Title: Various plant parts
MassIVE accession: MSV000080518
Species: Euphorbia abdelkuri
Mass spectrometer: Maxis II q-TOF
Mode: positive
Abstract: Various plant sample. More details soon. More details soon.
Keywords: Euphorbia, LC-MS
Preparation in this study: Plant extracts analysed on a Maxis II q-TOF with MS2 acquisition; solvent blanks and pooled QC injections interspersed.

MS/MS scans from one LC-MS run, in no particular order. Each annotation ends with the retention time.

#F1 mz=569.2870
105.0314 25 C7H5O+
131.0485 27 C9H7O+
197.0940 9
227.1050 18 C15H15O2+
247.1486 14 C19H19+
251.1426 8 C18H19O+
265.1568 28
283.1646 14 C14H23N2O4+
293.1521 88
294.1570 17
311.1642 100 C20H23O3+
312.1711 21
313.1745 9
353.1722 32
371.1835 12
415.1916 12
433.1915 9 C22H29N2O7+ (loss of C9H12O)
433.2030 14
433.2170 10 C24H33O7+ (loss of C7H8N2O)
451.2053 8
511.2237 9
521.2482 8
Annotation: The ion is C31H41N2O8+. Another ion of the same compound would help confirm this. Retention time: 2.5 min.

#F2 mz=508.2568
227.1057 3
235.0971 4 C13H15O4+
237.1650 3
247.1474 6 C19H19+
251.1400 4
265.1582 15 C19H21O+
266.1608 4
275.1400 7 C20H19O+
283.1687 15 C19H23O2+
293.1529 44
294.1558 11
311.1636 100 C20H23O3+ (loss of C6H15NO6)
311.2117 4
312.1672 26
313.1727 5
329.1736 18 C20H25O4+ (loss of C6H13NO5)
330.1761 5
353.1732 11
371.1836 19 C22H27O5+ (loss of C4H11NO4)
372.1877 5
389.1924 4 C22H29O6+ (loss of C4H9NO3)
431.2041 9 C24H31O7+ (loss of C2H7NO2)
Annotation: Ion C26H38NO9+, likely [M+NH4]+ of C26H34O9; structure open. Retention time: 1.1 min.

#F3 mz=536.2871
131.0485 6 C9H7O+
223.1132 6 C16H15O+
227.1069 6 C15H15O2+
237.1642 7 C18H21+
247.1466 10 C19H19+
251.1052 5 C17H15O2+
265.1588 35 C19H21O+
266.1608 8
267.1405 6
275.1416 10 C20H19O+
283.1687 23 C19H23O2+
293.1528 100 C20H21O2+
294.1573 23
311.1626 92 C20H23O3+
312.1650 13
325.1765 6 C21H25O3+
353.1733 37
354.1753 8
371.1846 29 C22H27O5+ (loss of C6H15NO4)
413.1972 6
431.2020 12 C24H31O7+ (loss of C4H11NO2)
536.2827 12 C28H42NO9+ precursor
Annotation: Ion C28H42NO9+, likely [M+NH4]+ of C28H38O9; structure open. Retention time: 1.5 min.

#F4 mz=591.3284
83.0490 53 C5H7O+
173.0943 23 C12H13O+
187.0721 21 C7H11N2O4+
209.1404 24
223.1152 24 C9H19O6+
247.1477 26 C19H19+
265.1617 39 C12H25O6+
267.1735 20 C19H23O+
283.1714 38
293.1553 98 C20H21O2+
294.1509 32
295.1630 47
309.1613 22
311.1625 69
313.1793 54 C20H25O3+
323.1668 21
353.1783 47 C15H29O9+
354.1721 31
355.1715 100
356.1717 25 C17H26NO7+
513.2464 24 C29H37O8+ (loss of C2H10N2O)
515.2617 44 C29H39O8+ (loss of C2H8N2O)
Annotation: The ion is C31H47N2O9+. Another ion of the same compound would help confirm this. Retention time: 2.0 min.

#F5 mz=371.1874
109.1023 5 C8H13+
157.1031 9
161.0965 7 C11H13O+
173.0947 6 C12H13O+ (loss of C10H14O4)
189.0939 5
195.1160 9 C15H15+ (loss of C7H12O5)
199.1127 5 C14H15O+ (loss of C8H12O4)
209.1329 7 C16H17+ (loss of C6H10O5)
217.0886 6
223.1119 7 C16H15O+ (loss of C6H12O4)
233.1344 8 C18H17+ (loss of C4H10O5)
237.1651 8 C18H21+ (loss of C4H6O5)
247.1463 11 C19H19+ (loss of C3H8O5)
251.1431 6 C18H19O+ (loss of C4H8O4)
265.1584 27 C19H21O+ (loss of C3H6O4)
275.1426 19 C20H19O+ (loss of C2H8O4)
283.1705 22 C19H23O2+ (loss of C3H4O3)
293.1511 39 C20H21O2+ (loss of C2H6O3)
294.1544 10
311.1639 100 C20H23O3+ (loss of C2H4O2)
312.1664 22
313.1758 8 C20H25O3+ (loss of C2H2O2)
Annotation: The ion is C22H27O5+. Retention time: 2.6 min.

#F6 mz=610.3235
161.0941 22 C11H13O+
173.0963 16 C12H13O+
177.0918 14 C11H13O2+
187.1098 17 C13H15O+
209.1308 18 C16H17+
225.1270 13 C16H17O+
225.1646 17 C17H21+
267.1728 43 C19H23O+
277.1544 12
283.1679 11 C19H23O2+
285.1833 29 C19H25O2+
295.1675 55
296.1707 10
313.1802 61 C20H25O3+
314.1842 20
355.1862 19 C22H27O4+
373.1977 14 C22H29O5+
415.2063 11 C24H31O6+ (loss of C7H17NO5)
433.2161 11 C24H33O7+ (loss of C7H15NO4)
531.2610 11 C29H39O9+ (loss of C2H9NO2)
533.2709 100 C29H41O9+ (loss of C2H7NO2)
534.2724 25
Annotation: Ion C31H48NO11+, likely [M+NH4]+ of C31H44O11; structure open. Retention time: 1.9 min.

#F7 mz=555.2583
124.0386 15
131.0482 67
132.0543 6
229.1559 5
267.1751 8 C19H23O+
285.1811 8
295.1664 9
313.1776 12
331.1867 13
333.1436 6 C20H22NaO3+
391.2122 6
393.1646 21 C22H26NaO5+ (loss of C7H14O4)
394.1645 7
453.1851 57
454.1885 27
455.1879 5
493.2161 7
494.2219 6
521.2497 32
522.2552 9
553.2372 56
555.2518 100 C29H40NaO9+ precursor
Annotation: Ion C29H40NaO9+, likely [M+Na]+ of C29H40O9; structure open. Another ion of the same compound would help confirm this. Retention time: 2.1 min.

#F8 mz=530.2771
105.0327 3
121.1020 4 C9H13+
149.0956 4 C10H13O+
165.0920 5 C10H13O2+
187.1142 5
201.1278 5 C14H17O+
213.1291 3
215.1415 4 C15H19O+
225.1254 4
229.1595 5 C16H21O+
257.1519 4 C17H21O2+
257.1900 7 C18H25O+
267.1748 10 C19H23O+
285.1842 10 C19H25O2+
295.1662 6
313.1781 14 C20H25O3+
331.1892 9 C20H27O4+ (loss of C9H13NO4)
355.1725 4 C18H27O7+ (loss of C11H13NO)
391.2109 100 C22H31O6+ (loss of C7H9NO2)
392.2130 26
453.2257 24 C27H33O6+ (loss of C2H7NO2)
454.2281 8
Annotation: Ion C29H40NO8+, likely [M+NH4]+ of C29H36O8; structure open. Retention time: 1.6 min.

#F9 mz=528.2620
149.0960 4 C10H13O+
241.1217 3
245.1524 3
283.1683 5 C19H23O2+
291.1218 3
301.1791 5 C19H25O3+
311.1645 5 C20H23O3+
329.1731 11 C20H25O4+ (loss of C9H13NO4)
389.1946 100 C22H29O6+ (loss of C7H9NO2)
390.1976 24
391.2008 4
451.2089 8 C27H31O6+ (loss of C2H7NO2)
Annotation: Ion C29H38NO8+, likely [M+NH4]+ of C29H34O8; structure open. Retention time: 2.4 min.
